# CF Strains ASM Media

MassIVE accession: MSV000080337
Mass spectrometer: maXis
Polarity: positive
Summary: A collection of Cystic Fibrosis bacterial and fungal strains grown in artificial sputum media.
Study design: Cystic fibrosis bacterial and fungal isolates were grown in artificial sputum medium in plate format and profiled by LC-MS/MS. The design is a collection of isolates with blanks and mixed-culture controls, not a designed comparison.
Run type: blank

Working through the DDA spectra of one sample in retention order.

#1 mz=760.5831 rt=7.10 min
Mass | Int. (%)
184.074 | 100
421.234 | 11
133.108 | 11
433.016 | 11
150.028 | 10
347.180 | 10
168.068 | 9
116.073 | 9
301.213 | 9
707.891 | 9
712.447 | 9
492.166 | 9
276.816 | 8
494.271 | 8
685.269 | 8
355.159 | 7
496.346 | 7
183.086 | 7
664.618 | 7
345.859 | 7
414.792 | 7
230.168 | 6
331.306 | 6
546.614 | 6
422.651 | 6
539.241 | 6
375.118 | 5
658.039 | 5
PC 34:1, C42H82NO8P, [M+H]+; phosphatidylcholine by its class-specific fragments. Sum composition; the individual chains are not resolved.
Peak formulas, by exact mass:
421.234: C20H38O7P+

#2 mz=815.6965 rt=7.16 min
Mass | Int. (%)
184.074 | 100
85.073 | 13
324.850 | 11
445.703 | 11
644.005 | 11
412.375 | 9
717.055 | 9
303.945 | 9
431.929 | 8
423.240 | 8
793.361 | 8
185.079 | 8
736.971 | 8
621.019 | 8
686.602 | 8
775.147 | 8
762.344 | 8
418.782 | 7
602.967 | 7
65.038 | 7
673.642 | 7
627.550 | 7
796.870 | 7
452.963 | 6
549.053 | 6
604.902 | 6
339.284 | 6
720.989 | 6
SM 42:1;O2, C47H95N2O6P, [M+H]+; sphingomyelin by its class-specific fragments.
Peak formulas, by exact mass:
627.550: C38H76O4P+
65.038: C5H5+

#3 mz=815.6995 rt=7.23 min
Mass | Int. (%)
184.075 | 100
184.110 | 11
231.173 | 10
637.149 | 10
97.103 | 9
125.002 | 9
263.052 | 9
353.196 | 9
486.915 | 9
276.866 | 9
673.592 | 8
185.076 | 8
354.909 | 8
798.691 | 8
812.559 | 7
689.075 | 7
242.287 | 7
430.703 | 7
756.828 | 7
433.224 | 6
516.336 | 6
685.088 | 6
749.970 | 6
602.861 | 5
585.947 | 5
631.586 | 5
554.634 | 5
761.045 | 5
sphingomyelin; SM 42:1;O2; C47H95N2O6P; [M+H]+. Sum composition; the individual chains are not resolved.
Peak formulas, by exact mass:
673.592: C40H82O5P+
231.173: C16H23O+
184.110: C6H19NO3P+

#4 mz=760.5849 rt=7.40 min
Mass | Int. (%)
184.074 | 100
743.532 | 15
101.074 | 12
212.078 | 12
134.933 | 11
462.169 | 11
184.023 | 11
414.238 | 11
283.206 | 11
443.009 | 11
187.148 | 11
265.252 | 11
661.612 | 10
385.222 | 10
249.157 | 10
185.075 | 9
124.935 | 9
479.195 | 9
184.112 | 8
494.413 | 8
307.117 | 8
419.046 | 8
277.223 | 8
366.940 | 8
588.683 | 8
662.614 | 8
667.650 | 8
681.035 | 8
Level 3: PC 34:1 | C42H82NO8P | [M+H]+.
Peak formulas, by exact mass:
662.614: C42H80NO4+ (loss of H3PO4)
283.206: C20H27O+
265.252: C18H33O+
187.148: C14H19+
184.112: C13H14N+
184.023: C7H6NO5+

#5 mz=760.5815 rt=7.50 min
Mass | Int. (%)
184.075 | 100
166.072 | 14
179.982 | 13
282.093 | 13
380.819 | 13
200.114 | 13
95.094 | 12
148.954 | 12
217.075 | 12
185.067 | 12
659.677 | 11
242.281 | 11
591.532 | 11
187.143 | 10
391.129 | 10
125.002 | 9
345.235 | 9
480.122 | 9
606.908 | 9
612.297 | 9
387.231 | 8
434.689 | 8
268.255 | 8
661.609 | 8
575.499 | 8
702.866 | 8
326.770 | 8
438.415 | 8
Lipid: PC 34:1 (C42H82NO8P, [M+H]+).
Peak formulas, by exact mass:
591.532: C38H71O4+
575.499: C37H67O4+
166.072: C5H12NO5+

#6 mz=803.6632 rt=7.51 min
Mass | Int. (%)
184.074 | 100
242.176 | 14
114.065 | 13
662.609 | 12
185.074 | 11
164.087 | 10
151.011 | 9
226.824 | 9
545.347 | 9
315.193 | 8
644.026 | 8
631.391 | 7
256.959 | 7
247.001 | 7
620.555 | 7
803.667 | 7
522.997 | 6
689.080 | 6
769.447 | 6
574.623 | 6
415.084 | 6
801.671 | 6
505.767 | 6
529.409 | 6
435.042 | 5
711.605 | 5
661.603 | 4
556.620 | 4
Composition C45H92N2O7P+; not identified further. Estimated probability 0.95.
Peak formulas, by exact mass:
803.667: C45H92N2O7P+ precursor
662.609: C42H80NO4+
242.176: C13H24NO3+

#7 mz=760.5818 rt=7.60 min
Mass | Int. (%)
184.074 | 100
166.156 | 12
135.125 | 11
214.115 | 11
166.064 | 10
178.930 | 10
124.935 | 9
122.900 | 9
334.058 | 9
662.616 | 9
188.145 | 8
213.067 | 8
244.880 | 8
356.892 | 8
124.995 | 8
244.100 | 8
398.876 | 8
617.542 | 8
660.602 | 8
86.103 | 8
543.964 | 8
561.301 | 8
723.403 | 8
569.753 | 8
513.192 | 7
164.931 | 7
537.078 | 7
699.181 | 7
Fragments are those of a phosphatidylcholine. Mass fits PC 34:1, C42H82NO8P, as [M+H]+.
Peak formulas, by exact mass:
660.602: C39H83NO4P+ (loss of C3O4)
213.067: C10H14O3P+
188.145: C13H18N+

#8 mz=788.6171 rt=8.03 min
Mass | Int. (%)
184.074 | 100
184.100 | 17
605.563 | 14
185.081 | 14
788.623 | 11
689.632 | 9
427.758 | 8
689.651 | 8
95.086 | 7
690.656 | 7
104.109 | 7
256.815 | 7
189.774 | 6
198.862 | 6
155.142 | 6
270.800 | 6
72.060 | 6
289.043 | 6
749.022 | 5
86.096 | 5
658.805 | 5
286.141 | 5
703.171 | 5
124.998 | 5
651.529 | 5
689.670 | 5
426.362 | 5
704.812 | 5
Fragments are those of a phosphatidylcholine. Mass fits PC 36:1, C44H86NO8P, as [M+H]+.
Peak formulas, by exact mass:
788.623: C44H87NO8P+ precursor
651.529: C36H76O7P+
286.141: C10H25NO6P+
185.081: C9H13O4+
155.142: C10H19O+
95.086: C7H11+
86.096: C5H12N+

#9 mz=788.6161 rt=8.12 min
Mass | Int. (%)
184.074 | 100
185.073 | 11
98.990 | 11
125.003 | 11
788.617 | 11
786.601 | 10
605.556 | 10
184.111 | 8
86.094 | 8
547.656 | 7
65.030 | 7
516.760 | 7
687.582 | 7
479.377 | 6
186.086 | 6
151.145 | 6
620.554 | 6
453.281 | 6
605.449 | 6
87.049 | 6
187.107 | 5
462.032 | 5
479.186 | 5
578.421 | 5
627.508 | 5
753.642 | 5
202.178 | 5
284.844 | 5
Lipid: PC 36:1 (C44H86NO8P, [M+H]+).
Peak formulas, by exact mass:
788.617: C44H87NO8P+ precursor
627.508: C37H72O5P+
605.449: C33H66O7P+
578.421: C30H61NO7P+

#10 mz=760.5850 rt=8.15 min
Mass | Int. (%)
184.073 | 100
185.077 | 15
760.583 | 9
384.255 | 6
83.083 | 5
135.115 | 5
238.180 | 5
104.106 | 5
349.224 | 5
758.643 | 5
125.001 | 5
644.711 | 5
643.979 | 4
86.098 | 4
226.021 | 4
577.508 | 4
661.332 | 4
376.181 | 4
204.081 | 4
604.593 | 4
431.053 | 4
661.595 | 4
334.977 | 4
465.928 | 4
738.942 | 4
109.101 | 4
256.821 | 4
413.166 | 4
phosphatidylcholine; PC 34:1; C42H82NO8P; [M+H]+.
Peak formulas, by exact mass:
760.583: C42H83NO8P+ precursor
384.255: C24H34NO3+
238.180: C14H24NO2+
204.081: C15H10N+
125.001: C2H6O4P+
86.098: C5H12N+

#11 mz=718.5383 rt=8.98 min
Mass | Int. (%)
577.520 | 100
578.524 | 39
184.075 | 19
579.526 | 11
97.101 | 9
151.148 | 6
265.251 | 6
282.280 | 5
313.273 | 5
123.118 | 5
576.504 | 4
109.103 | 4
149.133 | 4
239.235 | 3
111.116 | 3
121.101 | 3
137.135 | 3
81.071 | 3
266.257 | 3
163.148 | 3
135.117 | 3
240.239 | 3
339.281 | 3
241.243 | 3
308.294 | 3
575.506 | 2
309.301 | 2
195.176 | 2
Composition C39H77NO8P+; not identified further. Class: Glycerophospholipids. Estimated probability 1.00.
Peak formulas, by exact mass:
577.520: C37H69O4+
313.273: C19H37O3+
282.280: C18H36NO+
265.251: C18H33O+
151.148: C11H19+
97.101: C7H13+

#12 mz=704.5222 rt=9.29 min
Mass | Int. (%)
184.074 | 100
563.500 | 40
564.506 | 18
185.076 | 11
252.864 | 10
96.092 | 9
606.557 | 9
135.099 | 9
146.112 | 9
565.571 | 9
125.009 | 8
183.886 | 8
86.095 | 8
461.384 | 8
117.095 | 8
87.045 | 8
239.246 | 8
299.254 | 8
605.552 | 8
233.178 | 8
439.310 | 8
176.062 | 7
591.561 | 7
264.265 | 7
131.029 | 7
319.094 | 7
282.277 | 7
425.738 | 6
Composition C38H75NO8P+; not identified further. Estimated probability 0.96.
Peak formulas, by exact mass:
563.500: C36H67O4+
319.094: C13H20O7P+
282.277: C18H36NO+
87.045: C4H7O2+

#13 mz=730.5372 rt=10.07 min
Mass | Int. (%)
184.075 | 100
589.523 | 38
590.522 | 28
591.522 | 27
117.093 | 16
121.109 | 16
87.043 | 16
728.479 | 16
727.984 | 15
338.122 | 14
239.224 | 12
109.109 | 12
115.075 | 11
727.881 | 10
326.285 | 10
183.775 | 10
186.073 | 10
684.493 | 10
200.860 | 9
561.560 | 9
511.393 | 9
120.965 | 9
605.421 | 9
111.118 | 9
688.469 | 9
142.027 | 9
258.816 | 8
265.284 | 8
Tentative composition C40H77NO8P+. Estimated probability 0.78.
Peak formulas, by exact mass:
684.493: C38H71NO7P+ (loss of C2H6O)
605.421: C32H62O8P+
590.522: C34H73NO4P+
589.523: C38H69O4+
561.560: C38H73O2+
511.393: C30H56O4P+
326.285: C23H36N+
142.027: C2H9NO4P+
115.075: C6H11O2+
111.118: C8H15+
87.043: C4H7O2+

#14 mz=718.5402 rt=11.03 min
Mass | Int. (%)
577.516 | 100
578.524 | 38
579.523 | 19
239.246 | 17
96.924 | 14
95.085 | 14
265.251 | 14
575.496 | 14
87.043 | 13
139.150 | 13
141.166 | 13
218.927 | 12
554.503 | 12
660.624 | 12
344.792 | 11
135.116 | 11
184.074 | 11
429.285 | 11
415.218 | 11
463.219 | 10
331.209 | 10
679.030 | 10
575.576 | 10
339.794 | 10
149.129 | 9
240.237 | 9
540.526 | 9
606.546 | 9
Composition C39H77NO8P+; not identified further. Estimated probability 0.98.
Peak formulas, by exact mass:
606.546: C38H72NO4+
578.524: C33H73NO4P+
577.516: C37H69O4+
265.251: C18H33O+
139.150: C10H19+
135.116: C10H15+
95.085: C7H11+
87.043: C4H7O2+

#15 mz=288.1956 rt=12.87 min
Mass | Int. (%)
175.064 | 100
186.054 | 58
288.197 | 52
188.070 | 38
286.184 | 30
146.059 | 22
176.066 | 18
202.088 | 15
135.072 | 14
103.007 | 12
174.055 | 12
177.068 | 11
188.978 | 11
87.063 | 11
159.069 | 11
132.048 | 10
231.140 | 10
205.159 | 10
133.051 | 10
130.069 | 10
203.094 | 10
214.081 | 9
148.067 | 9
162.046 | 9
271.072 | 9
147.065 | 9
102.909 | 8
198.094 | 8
Composition C18H26NO2+; not identified further. Estimated probability 1.00.
Peak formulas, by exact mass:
288.197: C18H26NO2+ precursor
231.140: C15H19O2+ (loss of C3H7N)
205.159: C14H21O+ (loss of C4H5NO)
188.070: C11H10NO2+
174.055: C10H8NO2+
146.059: C9H8NO+

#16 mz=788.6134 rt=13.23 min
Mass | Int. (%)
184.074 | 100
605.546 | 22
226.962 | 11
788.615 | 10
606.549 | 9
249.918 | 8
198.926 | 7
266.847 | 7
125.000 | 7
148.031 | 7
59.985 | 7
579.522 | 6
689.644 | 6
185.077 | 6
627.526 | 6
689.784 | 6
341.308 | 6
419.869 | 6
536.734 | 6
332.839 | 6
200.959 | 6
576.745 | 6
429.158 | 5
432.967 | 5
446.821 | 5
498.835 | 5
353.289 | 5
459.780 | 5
[M+H]+ of PC 36:1, C44H86NO8P (rule-based lipid annotation).
Peak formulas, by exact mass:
788.615: C44H87NO8P+ precursor
125.000: C2H6O4P+

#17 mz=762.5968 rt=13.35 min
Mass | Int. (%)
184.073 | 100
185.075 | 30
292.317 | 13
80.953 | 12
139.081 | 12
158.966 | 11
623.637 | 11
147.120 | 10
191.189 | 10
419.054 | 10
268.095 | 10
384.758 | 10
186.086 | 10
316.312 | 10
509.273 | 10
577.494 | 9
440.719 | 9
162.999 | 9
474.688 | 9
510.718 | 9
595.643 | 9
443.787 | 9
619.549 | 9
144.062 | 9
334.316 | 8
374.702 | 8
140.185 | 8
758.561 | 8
Lipid: PC 34:0 (C42H84NO8P, [M+H]+).
Peak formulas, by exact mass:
623.637: C41H83O3+
595.643: C40H83O2+
577.494: C33H70O5P+
162.999: CH8O7P+
